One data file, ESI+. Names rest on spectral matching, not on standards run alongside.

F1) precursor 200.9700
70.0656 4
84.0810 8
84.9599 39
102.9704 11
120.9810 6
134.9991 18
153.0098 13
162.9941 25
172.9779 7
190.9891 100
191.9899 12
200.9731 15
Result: Unassigned. Observed at 13 s.

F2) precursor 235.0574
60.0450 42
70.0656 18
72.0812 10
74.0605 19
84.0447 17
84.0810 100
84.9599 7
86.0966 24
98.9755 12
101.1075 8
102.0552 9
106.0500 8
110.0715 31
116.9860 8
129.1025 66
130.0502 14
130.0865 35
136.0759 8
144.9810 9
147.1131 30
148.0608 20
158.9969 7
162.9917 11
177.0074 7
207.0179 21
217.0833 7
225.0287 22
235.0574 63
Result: Ion formula C6H13KN4NaO2+; adduct and structure open. This ion alone may not settle the call. Confidence 0.97. Observed at 15 s.
Annotated peaks: 235.0574 precursor | 129.1025 C6H13N2O+ (KN2NaO lost) | 116.9860 C4H2KN2+ (C2H11N2NaO2 lost) | 110.0715 C5H8N3+ (CH5KNNaO2 lost) | 102.0552 C4H8NO2+ (C2H5KN3Na lost) | 101.1075 C5H13N2+ (CKN2NaO2 lost) | 86.0966 C5H12N+ (CHKN3NaO2 lost) | 84.0810 C5H10N+ (CH3KN3NaO2 lost) | 84.0447 C4H6NO+ (C2H7KN3NaO lost) | 74.0605 C3H8NO+ (C3H5KN3NaO lost) | 72.0812 C4H10N+ (C2H3KN3NaO2 lost) | 70.0656 C4H8N+ (C2H5KN3NaO2 lost) | 60.0450 C2H6NO+ (C4H7KN3NaO lost)

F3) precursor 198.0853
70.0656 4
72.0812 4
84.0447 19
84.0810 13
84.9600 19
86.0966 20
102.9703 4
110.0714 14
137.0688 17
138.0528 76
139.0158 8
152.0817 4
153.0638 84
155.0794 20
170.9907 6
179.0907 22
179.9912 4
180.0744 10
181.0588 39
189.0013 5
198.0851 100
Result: C6H13N3O3, [M+Na]+: Citrulline or an isomer (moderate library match). NC(=O)NCCCC(N)C(=O)O. Class: Organic acids and derivatives / Carboxylic acids and derivatives. Observed at 15 s.
Annotated peaks: 198.0851 precursor | 181.0588 C6H10N2NaO3+ (NH3 lost) | 180.0744 C6H11N3NaO2+ (H2O lost) | 155.0794 C5H12N2NaO2+ (HNCO lost) | 153.0638 C5H10N2NaO2+ (CH3NO lost) | 138.0528 C5H9NNaO2+ (CH4N2O lost) | 137.0688 C5H10N2NaO+ (CH3NO2 lost)

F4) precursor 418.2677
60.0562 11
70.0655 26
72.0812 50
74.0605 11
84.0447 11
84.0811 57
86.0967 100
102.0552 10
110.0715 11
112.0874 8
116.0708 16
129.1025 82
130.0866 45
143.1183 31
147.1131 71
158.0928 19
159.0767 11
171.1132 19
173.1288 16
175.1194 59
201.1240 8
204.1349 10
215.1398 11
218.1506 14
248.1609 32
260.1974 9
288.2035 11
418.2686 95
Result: Tentative composition C18H36N5O6+. Confidence 0.59. Observed at 19 s.
Annotated peaks: 418.2686 precursor | 288.2035 C12H26N5O3+ (C6H10O3 lost) | 260.1974 C12H26N3O3+ (C6H10N2O3 lost) | 248.1609 C10H22N3O4+ (C8H14N2O2 lost) | 218.1506 C9H20N3O3+ | 215.1398 C10H19N2O3+ | 204.1349 C8H18N3O3+ | 201.1240 C9H17N2O3+ | 175.1194 C6H15N4O2+ | 173.1288 C8H17N2O2+ | 171.1132 C8H15N2O2+ | 159.0767 C6H11N2O3+ | 158.0928 C6H12N3O2+ | 147.1131 C6H15N2O2+ | 143.1183 C7H15N2O+ | 130.0866 C6H12NO2+ | 129.1025 C6H13N2O+ | 116.0708 C5H10NO2+ | 112.0874 C5H10N3+ | 110.0715 C5H8N3+ | 102.0552 C4H8NO2+ | 86.0967 C5H12N+ | 84.0811 C5H10N+ | 84.0447 C4H6NO+ | 74.0605 C3H8NO+ | 72.0812 C4H10N+ | 70.0655 C4H8N+

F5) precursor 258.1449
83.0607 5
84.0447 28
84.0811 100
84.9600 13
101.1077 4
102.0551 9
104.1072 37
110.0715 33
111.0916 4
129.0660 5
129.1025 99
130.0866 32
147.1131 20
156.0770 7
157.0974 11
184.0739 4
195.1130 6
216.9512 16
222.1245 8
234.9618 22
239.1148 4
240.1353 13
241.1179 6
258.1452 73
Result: Ion formula C11H20N3O4+; adduct and structure open. Likely class: Carboxylic acids and derivatives. Confidence 1.00. Observed at 12 s.
Annotated peaks: 258.1452 precursor | 241.1179 C11H17N2O4+ (NH3 lost) | 240.1353 C11H18N3O3+ (H2O lost) | 222.1245 C11H16N3O2+ (2 H2O lost) | 195.1130 C10H15N2O2+ (CH5NO2 lost) | 157.0974 C7H13N2O2+ (C4H7NO2 lost) | 156.0770 C6H10N3O2+ (C5H10O2 lost) | 147.1131 C6H15N2O2+ (C5H5NO2 lost) | 130.0866 C6H12NO2+ (C5H8N2O2 lost) | 129.1025 C6H13N2O+ (C5H7NO3 lost) | 129.0660 C5H9N2O2+ (C6H11NO2 lost) | 111.0916 C6H11N2+ (C5H9NO4 lost) | 110.0715 C5H8N3+ (C6H12O4 lost) | 104.1072 C5H14NO+ (C6H6N2O3 lost) | 102.0551 C4H8NO2+ (C7H12N2O2 lost) | 101.1077 C5H13N2+ (C6H7NO4 lost) | 84.0811 C5H10N+ (C6H10N2O4 lost) | 84.0447 C4H6NO+ (C7H14N2O3 lost) | 83.0607 C4H7N2+ (C7H13NO4 lost)

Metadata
Organism: Mus musculus
Instrument: Q Exactive
Method: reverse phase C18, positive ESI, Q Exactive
Extract: methanol-water (1:1)
Study: ABX 3D Mouse Plates 1-16
